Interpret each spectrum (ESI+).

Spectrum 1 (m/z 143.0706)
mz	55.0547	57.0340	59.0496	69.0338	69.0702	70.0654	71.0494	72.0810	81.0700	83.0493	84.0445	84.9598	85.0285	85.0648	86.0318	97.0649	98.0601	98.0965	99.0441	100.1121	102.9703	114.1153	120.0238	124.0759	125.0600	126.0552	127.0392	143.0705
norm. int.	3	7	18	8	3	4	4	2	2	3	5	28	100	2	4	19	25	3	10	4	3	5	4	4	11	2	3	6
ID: Ion formula C7H11O3+; adduct and structure open. Observed at 0.5 min.
Fragment ions: m/z 143.0705 precursor; m/z 125.0600 C7H9O2+ loss of H2O; m/z 99.0441 C5H7O2+ loss of C2H4O; m/z 97.0649 C6H9O+ loss of CH2O2; m/z 85.0285 C4H5O2+ loss of C3H6O; m/z 69.0338 C4H5O+ loss of C3H6O2; m/z 59.0496 C3H7O+ loss of C4H4O2; m/z 57.0340 C3H5O+ loss of C4H6O2

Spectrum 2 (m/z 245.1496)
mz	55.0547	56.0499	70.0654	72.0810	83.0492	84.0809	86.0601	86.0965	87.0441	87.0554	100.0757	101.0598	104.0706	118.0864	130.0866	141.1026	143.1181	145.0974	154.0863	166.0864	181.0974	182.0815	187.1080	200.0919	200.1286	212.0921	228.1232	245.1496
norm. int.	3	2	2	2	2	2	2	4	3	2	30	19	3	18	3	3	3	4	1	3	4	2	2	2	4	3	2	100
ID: Ion formula C11H21N2O4+; adduct and structure open. Observed at 0.5 min.
Fragment ions: m/z 245.1496 precursor; m/z 228.1232 C11H18NO4+ loss of NH3; m/z 200.1286 C10H18NO3+ loss of CH3NO; m/z 200.0919 C9H14NO4+ loss of C2H7N; m/z 187.1080 C8H15N2O3+ loss of C3H6O; m/z 182.0815 C9H12NO3+ loss of C2H9NO; m/z 181.0974 C9H13N2O2+ loss of C2H8O2; m/z 166.0864 C9H12NO2+ loss of C2H9NO2; m/z 154.0863 C8H12NO2+ loss of C3H9NO2; m/z 145.0974 C6H13N2O2+; m/z 143.1181 C7H15N2O+; m/z 141.1026 C7H13N2O+; m/z 130.0866 C6H12NO2+; m/z 118.0864 C5H12NO2+; m/z 104.0706 C4H10NO2+; m/z 101.0598 C5H9O2+; m/z 100.0757 C5H10NO+; m/z 87.0554 C3H7N2O+; m/z 87.0441 C4H7O2+; m/z 86.0965 C5H12N+; m/z 86.0601 C4H8NO+; m/z 84.0809 C5H10N+; m/z 83.0492 C5H7O+; m/z 72.0810 C4H10N+; m/z 70.0654 C4H8N+; m/z 56.0499 C3H6N+; m/z 55.0547 C4H7+

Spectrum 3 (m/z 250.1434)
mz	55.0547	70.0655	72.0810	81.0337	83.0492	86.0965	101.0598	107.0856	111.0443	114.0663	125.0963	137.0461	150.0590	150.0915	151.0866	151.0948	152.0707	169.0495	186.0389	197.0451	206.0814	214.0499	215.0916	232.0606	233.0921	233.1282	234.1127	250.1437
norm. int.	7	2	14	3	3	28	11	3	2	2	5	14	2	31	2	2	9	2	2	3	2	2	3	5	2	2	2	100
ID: Ion formula C14H20NO3+; adduct and structure open. Observed at 0.6 min.
Fragment ions: m/z 250.1437 precursor; m/z 234.1127 C13H16NO3+ loss of CH4; m/z 206.0814 C11H12NO3+ loss of C3H8; m/z 152.0707 C8H10NO2+ loss of C6H10O; m/z 150.0915 C9H12NO+; m/z 125.0963 C8H13O+; m/z 111.0443 C6H7O2+; m/z 107.0856 C8H11+; m/z 101.0598 C5H9O2+; m/z 86.0965 C5H12N+; m/z 83.0492 C5H7O+; m/z 81.0337 C5H5O+; m/z 72.0810 C4H10N+; m/z 70.0655 C4H8N+; m/z 55.0547 C4H7+

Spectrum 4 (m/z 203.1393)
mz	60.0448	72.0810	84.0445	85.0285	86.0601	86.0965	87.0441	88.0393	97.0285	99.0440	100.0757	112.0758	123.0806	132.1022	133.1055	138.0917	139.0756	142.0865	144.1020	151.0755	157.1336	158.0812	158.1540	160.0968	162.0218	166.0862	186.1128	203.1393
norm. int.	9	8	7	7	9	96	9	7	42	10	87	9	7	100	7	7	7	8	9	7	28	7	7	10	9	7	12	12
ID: Ion C9H19N2O3+, likely [M+H]+ of C9H18N2O3; structure open. Observed at 0.6 min.
Chance of each structure for C9H18N2O3 [M+H]+: Ala-Leu, CC(C)CC(NC(=O)C(C)N)C(=O)O 0.11; Ala-Ile, CCC(C)C(NC(=O)C(C)N)C(=O)O 0.08; none of these 0.81
Fragment ions: m/z 203.1393 precursor; m/z 186.1128 C9H16NO3+ loss of NH3; m/z 160.0968 C7H14NO3+ loss of C2H5N; m/z 158.0812 C7H12NO3+ loss of C2H7N; m/z 157.1336 C8H17N2O+ loss of CH2O2; m/z 144.1020 C7H14NO2+ loss of C2H5NO; m/z 142.0865 C7H12NO2+ loss of C2H7NO; m/z 139.0756 C8H11O2+ loss of CH8N2O; m/z 138.0917 C8H12NO+ loss of CH7NO2; m/z 132.1022 C6H14NO2+ loss of C3H5NO; m/z 123.0806 C8H11O+ loss of CH8N2O2; m/z 112.0758 C6H10NO+ loss of C3H9NO2; m/z 100.0757 C5H10NO+; m/z 99.0440 C5H7O2+; m/z 97.0285 C5H5O2+; m/z 88.0393 C3H6NO2+; m/z 87.0441 C4H7O2+; m/z 86.0965 C5H12N+; m/z 86.0601 C4H8NO+; m/z 85.0285 C4H5O2+; m/z 84.0445 C4H6NO+; m/z 72.0810 C4H10N+; m/z 60.0448 C2H6NO+

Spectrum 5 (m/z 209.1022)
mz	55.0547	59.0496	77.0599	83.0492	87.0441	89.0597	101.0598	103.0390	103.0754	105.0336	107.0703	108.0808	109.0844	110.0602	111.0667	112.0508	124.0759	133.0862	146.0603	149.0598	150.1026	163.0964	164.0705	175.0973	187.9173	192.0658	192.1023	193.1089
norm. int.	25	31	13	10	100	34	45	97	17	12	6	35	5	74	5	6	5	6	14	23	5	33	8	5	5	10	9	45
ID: Ion formula C8H17O6+; adduct and structure open. Observed at 0.6 min.
Fragment ions: m/z 163.0964 C7H15O4+ loss of CH2O2; m/z 133.0862 C6H13O3+ loss of C2H4O3; m/z 107.0703 C4H11O3+; m/z 105.0336 C7H5O+; m/z 103.0754 C5H11O2+; m/z 103.0390 C4H7O3+; m/z 101.0598 C5H9O2+; m/z 89.0597 C4H9O2+; m/z 87.0441 C4H7O2+; m/z 83.0492 C5H7O+; m/z 77.0599 C3H9O2+; m/z 59.0496 C3H7O+; m/z 55.0547 C4H7+

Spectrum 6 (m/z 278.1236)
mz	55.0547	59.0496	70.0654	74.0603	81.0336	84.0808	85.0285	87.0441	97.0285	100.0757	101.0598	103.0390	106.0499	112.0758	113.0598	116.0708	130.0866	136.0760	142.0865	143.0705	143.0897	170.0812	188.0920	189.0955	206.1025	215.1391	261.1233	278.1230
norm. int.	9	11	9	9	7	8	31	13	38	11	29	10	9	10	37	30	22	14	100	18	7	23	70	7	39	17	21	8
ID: Ion C11H20NO7+, likely [M+H]+ of C11H19NO7; structure open. Observed at 0.6 min.
Fragment ions: m/z 278.1230 precursor; m/z 206.1025 C8H16NO5+ loss of C3H4O2; m/z 188.0920 C8H14NO4+ loss of C3H6O3; m/z 170.0812 C8H12NO3+; m/z 143.0705 C7H11O3+; m/z 142.0865 C7H12NO2+; m/z 136.0760 C8H10NO+; m/z 130.0866 C6H12NO2+; m/z 116.0708 C5H10NO2+; m/z 113.0598 C6H9O2+; m/z 112.0758 C6H10NO+; m/z 106.0499 C3H8NO3+; m/z 103.0390 C4H7O3+; m/z 101.0598 C5H9O2+; m/z 100.0757 C5H10NO+; m/z 97.0285 C5H5O2+; m/z 87.0441 C4H7O2+; m/z 85.0285 C4H5O2+; m/z 84.0808 C5H10N+; m/z 81.0336 C5H5O+; m/z 74.0603 C3H8NO+; m/z 70.0654 C4H8N+; m/z 59.0496 C3H7O+; m/z 55.0547 C4H7+

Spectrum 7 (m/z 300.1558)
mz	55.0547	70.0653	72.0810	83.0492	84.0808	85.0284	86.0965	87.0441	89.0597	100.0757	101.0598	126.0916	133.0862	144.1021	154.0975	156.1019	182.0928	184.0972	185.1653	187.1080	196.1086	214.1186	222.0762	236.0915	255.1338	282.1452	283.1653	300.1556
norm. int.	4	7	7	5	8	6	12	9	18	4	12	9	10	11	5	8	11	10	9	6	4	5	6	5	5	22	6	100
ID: Tentative composition C13H22N3O5+. Observed at 0.7 min.
Fragment ions: m/z 300.1556 precursor; m/z 282.1452 C13H20N3O4+ loss of H2O; m/z 255.1338 C12H19N2O4+ loss of CH3NO; m/z 236.0915 C12H14NO4+ loss of CH8N2O; m/z 222.0762 C11H12NO4+ loss of C2H10N2O; m/z 214.1186 C9H16N3O3+ loss of C4H6O2; m/z 196.1086 C9H14N3O2+; m/z 187.1080 C8H15N2O3+; m/z 185.1653 C10H21N2O+; m/z 184.0972 C9H14NO3+; m/z 182.0928 C8H12N3O2+; m/z 156.1019 C8H14NO2+; m/z 154.0975 C7H12N3O+; m/z 144.1021 C7H14NO2+; m/z 133.0862 C6H13O3+; m/z 126.0916 C7H12NO+; m/z 101.0598 C5H9O2+; m/z 100.0757 C5H10NO+; m/z 89.0597 C4H9O2+; m/z 87.0441 C4H7O2+; m/z 86.0965 C5H12N+; m/z 85.0284 C4H5O2+; m/z 84.0808 C5H10N+; m/z 83.0492 C5H7O+; m/z 72.0810 C4H10N+; m/z 70.0653 C4H8N+; m/z 55.0547 C4H7+

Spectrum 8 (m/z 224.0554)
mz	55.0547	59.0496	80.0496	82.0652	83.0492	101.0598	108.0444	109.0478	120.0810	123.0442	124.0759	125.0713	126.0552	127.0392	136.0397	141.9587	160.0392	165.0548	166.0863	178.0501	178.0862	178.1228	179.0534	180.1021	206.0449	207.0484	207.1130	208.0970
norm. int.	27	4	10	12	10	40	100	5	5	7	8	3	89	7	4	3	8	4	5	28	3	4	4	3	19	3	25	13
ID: Ion C10H10NO5+, likely [M+H]+ of C10H9NO5; structure open. Observed at 0.7 min.
Fragment ions: m/z 206.0449 C10H8NO4+ loss of H2O; m/z 178.0501 C9H8NO3+ loss of CH2O2; m/z 165.0548 C9H9O3+ loss of CHNO2; m/z 160.0392 C9H6NO2+ loss of CH2O2 + H2O; m/z 127.0392 C6H7O3+ loss of C4H3NO2; m/z 126.0552 C6H8NO2+ loss of C4H2O3; m/z 124.0759 C7H10NO+ loss of C3O4; m/z 123.0442 C7H7O2+; m/z 108.0444 C6H6NO+; m/z 83.0492 C5H7O+; m/z 80.0496 C5H6N+; m/z 55.0547 C4H7+

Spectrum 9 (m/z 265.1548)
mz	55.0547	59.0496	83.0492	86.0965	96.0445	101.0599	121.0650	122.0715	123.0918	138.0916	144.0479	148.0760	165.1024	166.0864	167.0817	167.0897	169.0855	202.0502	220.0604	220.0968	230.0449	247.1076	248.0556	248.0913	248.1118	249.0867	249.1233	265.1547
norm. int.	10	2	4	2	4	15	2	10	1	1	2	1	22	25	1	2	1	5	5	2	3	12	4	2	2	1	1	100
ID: Ion formula C14H21N2O3+; adduct and structure open. Observed at 0.7 min.
Fragment ions: m/z 265.1547 precursor; m/z 249.1233 C13H17N2O3+ loss of CH4; m/z 220.0968 C12H14NO3+ loss of C2H7N; m/z 169.0855 C9H13O3+ loss of C5H8N2; m/z 167.0817 C8H11N2O2+ loss of C6H10O; m/z 166.0864 C9H12NO2+ loss of C5H9NO; m/z 165.1024 C9H13N2O+; m/z 148.0760 C9H10NO+; m/z 138.0916 C8H12NO+; m/z 123.0918 C7H11N2+; m/z 121.0650 C8H9O+; m/z 101.0599 C5H9O2+; m/z 96.0445 C5H6NO+; m/z 86.0965 C5H12N+; m/z 83.0492 C5H7O+; m/z 59.0496 C3H7O+; m/z 55.0547 C4H7+

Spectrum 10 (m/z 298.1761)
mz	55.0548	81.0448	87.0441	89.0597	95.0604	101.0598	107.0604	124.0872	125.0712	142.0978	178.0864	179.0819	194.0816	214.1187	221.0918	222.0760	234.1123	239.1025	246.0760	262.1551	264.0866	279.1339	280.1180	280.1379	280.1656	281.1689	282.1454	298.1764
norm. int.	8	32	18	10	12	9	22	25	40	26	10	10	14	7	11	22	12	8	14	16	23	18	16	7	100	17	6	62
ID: Ion C14H24N3O4+, likely [M+H]+ of C14H23N3O4; structure open. Observed at 0.7 min.
Chance of each structure for C14H23N3O4 [M+H]+: O=C(O)CCCCCCC(=O)NC(CO)Cc1cnc[nH]1 (in silico) 0.20; none of these 0.80
Fragment ions: m/z 298.1764 precursor; m/z 282.1454 C13H20N3O4+ loss of CH4; m/z 280.1656 C14H22N3O3+ loss of H2O; m/z 262.1551 C14H20N3O2+ loss of 2 H2O; m/z 239.1025 C11H15N2O4+ loss of C3H9N; m/z 234.1123 C13H16NO3+ loss of CH8N2O; m/z 221.0918 C11H13N2O3+ loss of C3H11NO; m/z 214.1187 C9H16N3O3+ loss of C5H8O; m/z 194.0816 C10H12NO3+; m/z 179.0819 C9H11N2O2+; m/z 178.0864 C10H12NO2+; m/z 142.0978 C6H12N3O+; m/z 125.0712 C6H9N2O+; m/z 124.0872 C6H10N3+; m/z 107.0604 C6H7N2+; m/z 101.0598 C5H9O2+; m/z 95.0604 C5H7N2+; m/z 87.0441 C4H7O2+; m/z 81.0448 C4H5N2+; m/z 55.0548 C4H7+

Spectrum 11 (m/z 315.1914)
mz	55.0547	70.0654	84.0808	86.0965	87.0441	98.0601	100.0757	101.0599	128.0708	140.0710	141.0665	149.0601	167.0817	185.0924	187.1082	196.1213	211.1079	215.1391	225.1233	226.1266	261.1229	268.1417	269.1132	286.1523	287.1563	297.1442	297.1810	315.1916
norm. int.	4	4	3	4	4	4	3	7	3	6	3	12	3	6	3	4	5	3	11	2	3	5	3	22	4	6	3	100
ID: Ion C15H27N2O5+; neutral C15H26N2O5, RDBE 4; structure open. Observed at 0.8 min.
Fragment ions: m/z 315.1916 precursor; m/z 297.1810 C15H25N2O4+ loss of H2O; m/z 286.1523 C13H22N2O5+•; m/z 268.1417 C13H20N2O4+•; m/z 225.1233 C11H17N2O3+ loss of C4H10O2; m/z 215.1391 C10H19N2O3+; m/z 211.1079 C10H15N2O3+; m/z 196.1213 C10H16N2O2+•; m/z 187.1082 C8H15N2O3+; m/z 185.0924 C8H13N2O3+; m/z 167.0817 C8H11N2O2+; m/z 149.0601 C9H9O2+; m/z 141.0665 C6H9N2O2+; m/z 140.0710 C7H10NO2+; m/z 128.0708 C6H10NO2+; m/z 101.0599 C5H9O2+; m/z 100.0757 C5H10NO+; m/z 98.0601 C5H8NO+; m/z 87.0441 C4H7O2+; m/z 86.0965 C5H12N+; m/z 84.0808 C5H10N+; m/z 70.0654 C4H8N+; m/z 55.0547 C4H7+

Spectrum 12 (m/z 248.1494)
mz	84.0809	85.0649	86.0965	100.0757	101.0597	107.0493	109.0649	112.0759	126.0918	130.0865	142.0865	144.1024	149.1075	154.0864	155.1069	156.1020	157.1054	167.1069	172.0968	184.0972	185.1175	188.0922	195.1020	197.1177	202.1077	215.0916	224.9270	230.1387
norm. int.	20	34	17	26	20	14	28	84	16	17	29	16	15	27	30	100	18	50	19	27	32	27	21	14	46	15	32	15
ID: Tentative composition C11H22NO5+. Observed at 0.8 min.
Fragment ions: m/z 230.1387 C11H20NO4+ loss of H2O; m/z 202.1077 C9H16NO4+ loss of C2H6O; m/z 195.1020 C11H15O3+ loss of 2 H2O + NH3; m/z 188.0922 C8H14NO4+ loss of C3H8O; m/z 185.1175 C10H17O3+ loss of CH5NO2; m/z 184.0972 C9H14NO3+ loss of C2H8O2; m/z 172.0968 C8H14NO3+ loss of C3H8O2; m/z 167.1069 C10H15O2+ loss of CH7NO3; m/z 156.1020 C8H14NO2+ loss of C3H8O3; m/z 155.1069 C9H15O2+ loss of C2H7NO3; m/z 154.0864 C8H12NO2+ loss of C3H10O3; m/z 144.1024 C7H14NO2+; m/z 142.0865 C7H12NO2+; m/z 130.0865 C6H12NO2+; m/z 126.0918 C7H12NO+; m/z 112.0759 C6H10NO+; m/z 109.0649 C7H9O+; m/z 107.0493 C7H7O+; m/z 101.0597 C5H9O2+; m/z 100.0757 C5H10NO+; m/z 86.0965 C5H12N+; m/z 85.0649 C5H9O+; m/z 84.0809 C5H10N+

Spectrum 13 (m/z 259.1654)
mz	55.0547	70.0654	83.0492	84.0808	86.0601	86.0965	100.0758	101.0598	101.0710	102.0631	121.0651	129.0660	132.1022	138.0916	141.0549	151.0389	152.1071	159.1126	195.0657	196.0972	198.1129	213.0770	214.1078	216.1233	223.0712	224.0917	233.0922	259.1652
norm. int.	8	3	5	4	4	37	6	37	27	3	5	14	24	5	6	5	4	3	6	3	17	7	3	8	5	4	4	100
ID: Ion formula C12H23N2O4+; adduct and structure open. Observed at 0.8 min.
Fragment ions: m/z 259.1652 precursor; m/z 216.1233 C10H18NO4+ loss of C2H5N; m/z 214.1078 C10H16NO4+ loss of C2H7N; m/z 198.1129 C10H16NO3+ loss of C2H7NO; m/z 196.0972 C10H14NO3+ loss of C2H9NO; m/z 159.1126 C7H15N2O2+; m/z 152.1071 C9H14NO+; m/z 141.0549 C7H9O3+; m/z 138.0916 C8H12NO+; m/z 132.1022 C6H14NO2+; m/z 129.0660 C5H9N2O2+; m/z 121.0651 C8H9O+; m/z 101.0710 C4H9N2O+; m/z 101.0598 C5H9O2+; m/z 100.0758 C5H10NO+; m/z 86.0965 C5H12N+; m/z 86.0601 C4H8NO+; m/z 84.0808 C5H10N+; m/z 83.0492 C5H7O+; m/z 70.0654 C4H8N+; m/z 55.0547 C4H7+

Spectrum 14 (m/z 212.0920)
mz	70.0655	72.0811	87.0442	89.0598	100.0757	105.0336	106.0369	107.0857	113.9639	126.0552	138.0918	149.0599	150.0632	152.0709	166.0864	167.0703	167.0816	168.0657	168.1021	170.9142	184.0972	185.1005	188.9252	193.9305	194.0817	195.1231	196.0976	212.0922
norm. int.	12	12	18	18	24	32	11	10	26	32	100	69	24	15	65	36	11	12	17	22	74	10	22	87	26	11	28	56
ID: Ion formula C10H14NO4+; adduct and structure open. Observed at 0.8 min.
Fragment ions: m/z 212.0922 precursor; m/z 194.0817 C10H12NO3+ loss of H2O; m/z 184.0972 C9H14NO3+ loss of CO; m/z 168.1021 C9H14NO2+ loss of CO2; m/z 168.0657 C8H10NO3+ loss of C2H4O; m/z 167.0703 C9H11O3+ loss of CH3NO; m/z 166.0864 C9H12NO2+ loss of CH2O2; m/z 152.0709 C8H10NO2+ loss of C2H4O2; m/z 149.0599 C9H9O2+ loss of CH5NO2; m/z 138.0918 C8H12NO+ loss of C2H2O3; m/z 126.0552 C6H8NO2+ loss of C4H6O2; m/z 107.0857 C8H11+; m/z 105.0336 C7H5O+; m/z 100.0757 C5H10NO+; m/z 89.0598 C4H9O2+; m/z 87.0442 C4H7O2+; m/z 72.0811 C4H10N+; m/z 70.0655 C4H8N+

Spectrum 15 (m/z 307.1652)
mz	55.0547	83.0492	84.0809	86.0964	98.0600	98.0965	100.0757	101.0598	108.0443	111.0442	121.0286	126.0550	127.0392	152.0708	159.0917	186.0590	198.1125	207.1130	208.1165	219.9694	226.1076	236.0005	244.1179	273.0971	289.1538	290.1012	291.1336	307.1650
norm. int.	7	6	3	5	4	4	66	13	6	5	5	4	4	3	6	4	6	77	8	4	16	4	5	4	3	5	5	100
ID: Tentative composition C16H23N2O4+. This ion alone may not settle the call. Observed at 0.8 min.
Fragment ions: m/z 307.1650 precursor; m/z 291.1336 C15H19N2O4+ loss of CH4; m/z 226.1076 C11H16NO4+ loss of C5H7N; m/z 207.1130 C11H15N2O2+; m/z 198.1125 C10H16NO3+; m/z 159.0917 C10H11N2+; m/z 152.0708 C8H10NO2+; m/z 127.0392 C6H7O3+; m/z 126.0550 C6H8NO2+; m/z 121.0286 C7H5O2+; m/z 111.0442 C6H7O2+; m/z 108.0443 C6H6NO+; m/z 101.0598 C5H9O2+; m/z 100.0757 C5H10NO+; m/z 98.0965 C6H12N+; m/z 98.0600 C5H8NO+; m/z 86.0964 C5H12N+; m/z 84.0809 C5H10N+; m/z 83.0492 C5H7O+; m/z 55.0547 C4H7+

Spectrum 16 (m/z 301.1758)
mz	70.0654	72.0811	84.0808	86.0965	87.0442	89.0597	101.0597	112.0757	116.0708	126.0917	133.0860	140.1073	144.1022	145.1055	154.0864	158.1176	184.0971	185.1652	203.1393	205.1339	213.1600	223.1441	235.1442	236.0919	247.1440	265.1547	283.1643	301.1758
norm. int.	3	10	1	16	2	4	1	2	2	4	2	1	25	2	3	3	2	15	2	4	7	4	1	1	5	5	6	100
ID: Ion C14H25N2O5+, likely [M+H]+ of C14H24N2O5; structure open. Observed at 0.9 min.
Fragment ions: m/z 301.1758 precursor; m/z 265.1547 C14H21N2O3+ loss of 2 H2O; m/z 247.1440 C14H19N2O2+ loss of 3 H2O; m/z 235.1442 C13H19N2O2+ loss of CH6O3; m/z 223.1441 C12H19N2O2+ loss of C2H6O3; m/z 213.1600 C11H21N2O2+ loss of C3H4O3; m/z 205.1339 C12H17N2O+ loss of C2H8O4; m/z 203.1393 C9H19N2O3+ loss of C5H6O2; m/z 185.1652 C10H21N2O+; m/z 184.0971 C9H14NO3+; m/z 158.1176 C8H16NO2+; m/z 154.0864 C8H12NO2+; m/z 144.1022 C7H14NO2+; m/z 140.1073 C8H14NO+; m/z 133.0860 C6H13O3+; m/z 126.0917 C7H12NO+; m/z 116.0708 C5H10NO2+; m/z 112.0757 C6H10NO+; m/z 101.0597 C5H9O2+; m/z 89.0597 C4H9O2+; m/z 87.0442 C4H7O2+; m/z 86.0965 C5H12N+; m/z 84.0808 C5H10N+; m/z 72.0811 C4H10N+; m/z 70.0654 C4H8N+

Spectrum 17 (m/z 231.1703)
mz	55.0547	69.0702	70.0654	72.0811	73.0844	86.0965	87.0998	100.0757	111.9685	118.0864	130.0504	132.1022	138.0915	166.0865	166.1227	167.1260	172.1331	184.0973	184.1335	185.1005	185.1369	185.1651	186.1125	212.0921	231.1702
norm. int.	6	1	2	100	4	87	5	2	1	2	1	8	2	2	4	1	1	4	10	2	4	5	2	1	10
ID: C11H22N2O3, [M+H]+: ValylIsoleucine or an isomer (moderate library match). CCC(C)C(NC(=O)C(N)C(C)C)C(=O)O. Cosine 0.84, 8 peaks. Observed at 0.9 min.
Fragment ions: m/z 231.1702 precursor; m/z 185.1651 C10H21N2O+ loss of CH2O2; m/z 132.1022 C6H14NO2+ loss of C5H9NO; m/z 86.0965 C5H12N+; m/z 72.0811 C4H10N+; m/z 70.0654 C4H8N+; m/z 55.0547 C4H7+

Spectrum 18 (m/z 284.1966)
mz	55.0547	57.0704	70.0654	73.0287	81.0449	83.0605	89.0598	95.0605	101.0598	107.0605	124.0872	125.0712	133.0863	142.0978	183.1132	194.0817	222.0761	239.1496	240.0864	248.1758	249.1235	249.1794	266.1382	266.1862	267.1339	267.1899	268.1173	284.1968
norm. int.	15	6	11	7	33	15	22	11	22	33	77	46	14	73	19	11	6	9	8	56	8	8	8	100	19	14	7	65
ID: Ion C14H26N3O3+, likely [M+H]+ of C14H25N3O3; structure open. Observed at 0.9 min.
Chance of each structure for C14H25N3O3 [M+H]+: CCCCCC(O)CC(=O)NC(CO)Cc1cnc[nH]1 (in silico) 0.06; O=C(CCCCCCCO)NC(CO)Cc1cnc[nH]1 (in silico) 0.03; CCC(O)CCCCC(=O)NC(CO)Cc1cnc[nH]1 (in silico) 0.03; none of these 0.88
Fragment ions: m/z 284.1968 precursor; m/z 266.1862 C14H24N3O2+ loss of H2O; m/z 248.1758 C14H22N3O+ loss of 2 H2O; m/z 183.1132 C9H15N2O2+; m/z 142.0978 C6H12N3O+; m/z 125.0712 C6H9N2O+; m/z 124.0872 C6H10N3+; m/z 107.0605 C6H7N2+; m/z 101.0598 C5H9O2+; m/z 95.0605 C5H7N2+; m/z 83.0605 C4H7N2+; m/z 81.0449 C4H5N2+; m/z 73.0287 C3H5O2+; m/z 70.0654 C4H8N+; m/z 57.0704 C4H9+; m/z 55.0547 C4H7+

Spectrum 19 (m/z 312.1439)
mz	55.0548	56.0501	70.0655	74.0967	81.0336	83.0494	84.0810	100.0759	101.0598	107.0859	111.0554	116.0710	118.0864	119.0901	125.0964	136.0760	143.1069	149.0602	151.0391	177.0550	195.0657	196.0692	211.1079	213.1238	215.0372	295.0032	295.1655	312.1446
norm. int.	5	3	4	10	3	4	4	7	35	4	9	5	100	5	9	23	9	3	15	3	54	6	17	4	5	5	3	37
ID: Formula C15H21NO6 ([M+H]+), rings plus double bonds: 6. No structure assigned. Observed at 1.0 min.
Fragment ions: m/z 312.1446 precursor; m/z 195.0657 C10H11O4+; m/z 151.0391 C8H7O3+; m/z 143.1069 C8H15O2+; m/z 136.0760 C8H10NO+; m/z 125.0964 C8H13O+; m/z 118.0864 C5H12NO2+; m/z 116.0710 C5H10NO2+; m/z 107.0859 C8H11+; m/z 101.0598 C5H9O2+; m/z 100.0759 C5H10NO+; m/z 84.0810 C5H10N+; m/z 83.0494 C5H7O+; m/z 74.0967 C4H12N+; m/z 55.0548 C4H7+

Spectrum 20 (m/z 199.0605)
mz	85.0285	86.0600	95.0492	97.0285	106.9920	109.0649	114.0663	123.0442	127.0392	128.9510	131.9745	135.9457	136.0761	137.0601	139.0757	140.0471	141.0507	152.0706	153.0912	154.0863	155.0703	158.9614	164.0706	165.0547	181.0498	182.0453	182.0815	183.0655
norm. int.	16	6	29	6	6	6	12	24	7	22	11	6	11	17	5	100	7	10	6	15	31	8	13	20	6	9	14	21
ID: Ion formula C9H11O5+; adduct and structure open. Observed at 1.0 min.
Chance of each structure for C9H10O5 [M+H]+: Syringic acid, COc1cc(C(=O)O)cc(OC)c1O 0.30; 3-Hydroxy-4,5-dimethoxybenzoic acid, COc1cc(C(=O)O)cc(O)c1OC 0.10; none of these 0.60
Fragment ions: m/z 181.0498 C9H9O4+ loss of H2O; m/z 155.0703 C8H11O3+ loss of CO2; m/z 140.0471 C7H8O3+•; m/z 137.0601 C8H9O2+ loss of CH2O3; m/z 127.0392 C6H7O3+ loss of C3H4O2; m/z 123.0442 C7H7O2+ loss of C2H4O3; m/z 109.0649 C7H9O+ loss of C2H2O4; m/z 97.0285 C5H5O2+; m/z 95.0492 C6H7O+; m/z 85.0285 C4H5O2+

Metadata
Organism or sample type: Homo sapiens
MS platform: Q Exactive
Study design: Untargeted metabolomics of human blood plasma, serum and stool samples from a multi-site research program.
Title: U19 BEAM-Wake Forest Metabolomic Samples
Tags: Serum, Plasma, Fecal
